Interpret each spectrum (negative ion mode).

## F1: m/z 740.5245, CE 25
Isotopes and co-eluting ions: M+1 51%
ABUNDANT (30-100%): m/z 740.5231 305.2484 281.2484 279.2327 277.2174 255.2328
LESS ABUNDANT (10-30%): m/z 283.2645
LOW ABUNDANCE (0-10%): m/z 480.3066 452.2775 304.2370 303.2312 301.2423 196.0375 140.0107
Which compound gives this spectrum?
Lipid: PE 36:3 (C41H76NO8P, [M-H]-). RT 9.8 min.
Assigned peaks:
- 140.0107 C2H7NO4P-
- 196.0375 C5H11NO5P-
- 255.2328 C16H31O2-
- 277.2174 C18H29O2-
- 279.2327 C18H31O2-
- 281.2484 C18H33O2-
- 283.2645 C18H35O2-
- 305.2484 C20H33O2-
- 452.2775 C21H43NO7P-
- 740.5231 precursor

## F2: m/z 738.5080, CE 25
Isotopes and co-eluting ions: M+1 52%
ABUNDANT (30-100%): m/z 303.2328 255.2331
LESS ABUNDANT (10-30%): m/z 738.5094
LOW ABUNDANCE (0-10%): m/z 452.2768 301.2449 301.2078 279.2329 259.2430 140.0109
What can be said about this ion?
Head-group and chain ions give phosphatidylethanolamine: PE 16:0_20:4, C41H74NO8P, [M-H]-. RT 9.8 min.
Assigned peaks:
- 255.2331 C16H31O2-
- 259.2430 C19H31-
- 303.2328 C20H31O2-
- 452.2768 C21H43NO7P-
- 738.5094 precursor

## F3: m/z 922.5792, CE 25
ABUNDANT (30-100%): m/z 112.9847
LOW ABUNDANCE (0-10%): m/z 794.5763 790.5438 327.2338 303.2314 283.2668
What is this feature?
Composition C48H86NNaO12P-; not identified further. This ion alone may not settle the call. RT 9.9 min.
Assigned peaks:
- 112.9847 C2H2NaO4-

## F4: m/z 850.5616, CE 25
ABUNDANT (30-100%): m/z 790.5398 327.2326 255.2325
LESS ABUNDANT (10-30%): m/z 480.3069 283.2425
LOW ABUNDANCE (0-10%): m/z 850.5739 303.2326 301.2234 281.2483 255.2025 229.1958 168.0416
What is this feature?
Head-group and chain ions give phosphatidylcholine: PC 16:0_22:6, C46H80NO8P, [M+HCOO]-. RT 9.9 min.
Assigned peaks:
- 229.1958 C17H25-
- 255.2325 C16H31O2-
- 281.2483 C18H33O2-
- 283.2425 C21H31-
- 303.2326 C20H31O2-
- 327.2326 C22H31O2-
- 790.5398 C45H77NO8P-

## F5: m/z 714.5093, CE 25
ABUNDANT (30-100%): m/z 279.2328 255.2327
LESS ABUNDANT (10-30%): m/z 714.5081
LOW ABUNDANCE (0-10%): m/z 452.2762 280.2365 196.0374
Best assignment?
Lipid: PE 16:0_18:2 (C39H74NO8P, [M-H]-). RT 9.9 min.
Assigned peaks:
- 255.2327 C16H31O2-
- 279.2328 C18H31O2-
- 714.5081 precursor

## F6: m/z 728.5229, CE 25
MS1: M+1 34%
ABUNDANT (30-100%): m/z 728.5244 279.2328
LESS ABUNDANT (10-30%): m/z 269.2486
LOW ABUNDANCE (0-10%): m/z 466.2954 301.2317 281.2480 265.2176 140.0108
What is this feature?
Lipid: PE 17:0_18:2 (C40H76NO8P, [M-H]-). RT 9.9 min.
Assigned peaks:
- 269.2486 C17H33O2-
- 279.2328 C18H31O2-
- 728.5244 precursor

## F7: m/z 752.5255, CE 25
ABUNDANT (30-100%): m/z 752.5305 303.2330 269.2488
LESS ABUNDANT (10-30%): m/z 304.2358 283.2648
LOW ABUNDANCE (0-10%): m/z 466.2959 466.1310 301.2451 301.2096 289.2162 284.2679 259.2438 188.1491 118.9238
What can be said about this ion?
Ion C42H75NO8P-, likely [M-H]- of C42H76NO8P; structure open. RT 9.9 min.
Assigned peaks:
- 259.2438 C19H31-
- 269.2488 C17H33O2-
- 283.2648 C18H35O2-
- 289.2162 C19H29O2-
- 303.2330 C20H31O2-
- 752.5305 precursor

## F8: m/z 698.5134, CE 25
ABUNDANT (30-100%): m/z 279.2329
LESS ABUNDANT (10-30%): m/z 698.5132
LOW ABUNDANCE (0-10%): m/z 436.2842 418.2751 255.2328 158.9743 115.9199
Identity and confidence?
Ion C39H73NO7P-, likely [M-H]- of C39H74NO7P; structure open. Class: Glycerophospholipids. RT 9.9 min.
Assigned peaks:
- 255.2328 C16H31O2-
- 279.2329 C18H31O2-
- 436.2842 C21H43NO6P-
- 698.5132 precursor

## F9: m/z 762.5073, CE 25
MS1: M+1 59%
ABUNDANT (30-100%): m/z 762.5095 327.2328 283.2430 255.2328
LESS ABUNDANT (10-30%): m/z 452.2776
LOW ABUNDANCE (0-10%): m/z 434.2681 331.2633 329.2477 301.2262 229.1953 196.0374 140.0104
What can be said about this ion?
PE 16:0_22:6, C43H74NO8P, [M-H]-; phosphatidylethanolamine by its class-specific fragments. RT 9.9 min.
Assigned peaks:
- 196.0374 C5H11NO5P-
- 229.1953 C17H25-
- 255.2328 C16H31O2-
- 283.2430 C21H31-
- 327.2328 C22H31O2-
- 329.2477 C22H33O2-
- 452.2776 C21H43NO7P-
- 762.5095 precursor

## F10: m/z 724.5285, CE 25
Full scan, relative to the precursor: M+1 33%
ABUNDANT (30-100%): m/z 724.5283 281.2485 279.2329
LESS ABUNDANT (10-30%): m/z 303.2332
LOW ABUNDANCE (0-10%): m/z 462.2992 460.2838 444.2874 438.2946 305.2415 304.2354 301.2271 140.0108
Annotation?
Ion C41H75NO7P-, likely [M-H]- of C41H76NO7P; structure open. Class: Glycerophospholipids. RT 9.9 min.
Assigned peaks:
- 279.2329 C18H31O2-
- 281.2485 C18H33O2-
- 303.2332 C20H31O2-
- 462.2992 C23H45NO6P-
- 724.5283 precursor

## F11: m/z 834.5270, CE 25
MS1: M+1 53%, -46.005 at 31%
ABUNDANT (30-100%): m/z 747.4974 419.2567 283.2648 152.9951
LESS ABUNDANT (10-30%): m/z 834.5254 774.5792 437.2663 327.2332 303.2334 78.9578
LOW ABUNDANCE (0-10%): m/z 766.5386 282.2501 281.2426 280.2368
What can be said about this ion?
Lipid: PS 18:0_22:6 (C46H78NO10P, [M-H]-). RT 9.9 min.
Assigned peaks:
- 152.9951 C3H6O5P-
- 283.2648 C18H35O2-
- 303.2334 C20H31O2-
- 327.2332 C22H31O2-
- 419.2567 C21H40O6P-
- 437.2663 C21H42O7P-
- 747.4974 C43H72O8P-
- 834.5254 precursor

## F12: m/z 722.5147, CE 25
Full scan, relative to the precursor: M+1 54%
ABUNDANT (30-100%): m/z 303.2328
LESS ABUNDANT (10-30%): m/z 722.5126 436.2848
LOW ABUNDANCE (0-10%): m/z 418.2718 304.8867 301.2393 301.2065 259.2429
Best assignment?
Ion C41H73NO7P-, likely [M-H]- of C41H74NO7P; structure open. Class: Glycerophospholipids. RT 9.9 min.
Assigned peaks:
- 259.2429 C19H31-
- 303.2328 C20H31O2-
- 418.2718 C21H41NO5P-
- 722.5126 precursor

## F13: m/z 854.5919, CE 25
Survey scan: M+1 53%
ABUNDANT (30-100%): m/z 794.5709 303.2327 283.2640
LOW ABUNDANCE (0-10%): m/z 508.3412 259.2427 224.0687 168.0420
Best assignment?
Head-group and chain ions give phosphatidylcholine: PC 18:0_20:4, C46H84NO8P, [M+HCOO]-. Chain lengths come from the fragments; sn-positions and double-bond positions are open. RT 9.9 min.
Assigned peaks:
- 259.2427 C19H31-
- 283.2640 C18H35O2-
- 303.2327 C20H31O2-
- 508.3412 C25H51NO7P-
- 794.5709 C45H81NO8P-

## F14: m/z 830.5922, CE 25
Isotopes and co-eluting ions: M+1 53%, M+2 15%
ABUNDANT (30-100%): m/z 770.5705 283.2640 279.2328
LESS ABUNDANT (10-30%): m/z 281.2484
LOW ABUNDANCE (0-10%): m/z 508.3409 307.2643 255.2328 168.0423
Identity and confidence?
Fragments are those of a phosphatidylcholine. Mass fits PC 36:2, C44H84NO8P, as [M+HCOO]-. RT 9.9 min.
Assigned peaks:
- 279.2328 C18H31O2-
- 281.2484 C18H33O2-
- 283.2640 C18H35O2-
- 307.2643 C20H35O2-
- 508.3409 C25H51NO7P-
- 770.5705 C43H81NO8P-

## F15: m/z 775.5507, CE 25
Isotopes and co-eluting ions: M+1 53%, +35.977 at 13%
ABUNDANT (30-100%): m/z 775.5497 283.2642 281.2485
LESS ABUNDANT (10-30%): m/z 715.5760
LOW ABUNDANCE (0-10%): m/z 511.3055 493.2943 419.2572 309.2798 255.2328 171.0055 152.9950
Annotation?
Head-group and chain ions give phosphatidylglycerol (or its isomer BMP): PG 18:0_18:1, C42H81O10P, [M-H]-. RT 9.9 min.
Assigned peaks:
- 152.9950 C3H6O5P-
- 281.2485 C18H33O2-
- 283.2642 C18H35O2-
- 309.2798 C20H37O2-
- 419.2572 C21H40O6P-
- 775.5497 precursor

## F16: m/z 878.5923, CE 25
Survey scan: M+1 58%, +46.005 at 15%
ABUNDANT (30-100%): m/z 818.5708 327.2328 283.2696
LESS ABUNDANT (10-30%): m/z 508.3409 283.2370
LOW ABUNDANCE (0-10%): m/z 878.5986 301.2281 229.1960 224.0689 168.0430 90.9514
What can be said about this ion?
Ion C49H85NO10P-, likely [M+HCOO]- of C48H84NO8P; structure open. Class: Glycerophospholipids. RT 9.9 min.
Assigned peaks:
- 168.0430 C4H11NO4P-
- 327.2328 C22H31O2-
- 508.3409 C25H51NO7P-
- 818.5708 C47H81NO8P-
- 878.5986 precursor

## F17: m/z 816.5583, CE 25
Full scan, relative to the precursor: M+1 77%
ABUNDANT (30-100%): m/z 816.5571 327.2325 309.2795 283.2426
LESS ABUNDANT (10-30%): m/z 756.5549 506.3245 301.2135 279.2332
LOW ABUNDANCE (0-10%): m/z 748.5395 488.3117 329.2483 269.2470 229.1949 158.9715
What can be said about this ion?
[M-H]- of PE 20:1_22:6, C47H80NO8P (rule-based lipid annotation). RT 10.0 min.
Assigned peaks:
- 279.2332 C18H31O2-
- 283.2426 C21H31-
- 309.2795 C20H37O2-
- 327.2325 C22H31O2-
- 329.2483 C22H33O2-
- 506.3245 C25H49NO7P-
- 816.5571 precursor

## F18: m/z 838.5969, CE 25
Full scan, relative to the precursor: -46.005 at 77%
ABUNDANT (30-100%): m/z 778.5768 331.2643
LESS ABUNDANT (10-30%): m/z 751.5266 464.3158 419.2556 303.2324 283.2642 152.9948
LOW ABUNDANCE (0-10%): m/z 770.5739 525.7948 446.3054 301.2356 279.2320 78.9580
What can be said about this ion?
Composition C47H85NO9P-; not identified further. Class: Glycerophospholipids. RT 10.0 min.
Assigned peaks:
- 152.9948 C3H6O5P-
- 279.2320 C18H31O2-
- 283.2642 C18H35O2-
- 303.2324 C20H31O2-
- 331.2643 C22H35O2-
- 419.2556 C21H40O6P-
- 751.5266 C43H76O8P-
- 778.5768 C45H81NO7P-

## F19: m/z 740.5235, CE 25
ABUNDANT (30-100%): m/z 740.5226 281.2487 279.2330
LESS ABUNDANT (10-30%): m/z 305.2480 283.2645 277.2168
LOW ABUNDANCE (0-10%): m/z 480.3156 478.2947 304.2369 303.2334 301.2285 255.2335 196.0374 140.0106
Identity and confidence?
phosphatidylethanolamine; PE 18:1_18:2; C41H76NO8P; [M-H]-. RT 10.0 min.
Assigned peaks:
- 255.2335 C16H31O2-
- 277.2168 C18H29O2-
- 279.2330 C18H31O2-
- 281.2487 C18H33O2-
- 283.2645 C18H35O2-
- 303.2334 C20H31O2-
- 305.2480 C20H33O2-
- 478.2947 C23H45NO7P-
- 740.5226 precursor

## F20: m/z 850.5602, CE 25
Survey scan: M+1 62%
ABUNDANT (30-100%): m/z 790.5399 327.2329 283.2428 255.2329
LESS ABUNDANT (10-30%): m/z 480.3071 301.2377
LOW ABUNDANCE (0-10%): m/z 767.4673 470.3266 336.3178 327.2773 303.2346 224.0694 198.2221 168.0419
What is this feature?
Lipid: PC 16:0_22:6 (C46H80NO8P, [M+HCOO]-). RT 10.0 min.
Assigned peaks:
- 224.0694 C7H15NO5P-
- 255.2329 C16H31O2-
- 283.2428 C21H31-
- 301.2377 C17H33O4-
- 327.2329 C22H31O2-
- 790.5399 C45H77NO8P-

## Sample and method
Acquired on: Thermo Q Exactive Plus Orbitrap
Run type: pooled QC
Method: negative mode, reversed phase C18
Run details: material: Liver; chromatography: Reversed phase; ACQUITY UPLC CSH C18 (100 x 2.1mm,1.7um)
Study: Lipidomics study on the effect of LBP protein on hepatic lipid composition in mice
